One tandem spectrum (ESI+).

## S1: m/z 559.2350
strong (>30%): 122.0337 429.1663 559.2355 [C24H29F2N10O4+ (precursor)]
medium (5-30%): 110.0319 123.0414 124.0495 149.0422 167.0628 [C5H9F2N2O2+] 249.1151 253.0912 261.1063 263.0703 270.1201 281.0900 315.0773 358.1263 [C15H16N7O4+] 400.1951 [C21H24F2N5O+] 411.1539 412.1388 430.1680 431.1635 541.2231 [C24H27F2N10O3+ loss of H2O]
ID: C24H29F2N10O4+ fits the precursor and fragments; [M+H]+ of C24H28F2N10O4. Structure not assigned. Observed at 134 s.

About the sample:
Species: Pseudo-nitzschia multistriata
Acquired on: impact HD
This injection: extract: methanol; C18 solid phase extraction; material: culture supernatant (exometabolome)
Dataset: Pseudo-nitzschia multistriata
Repository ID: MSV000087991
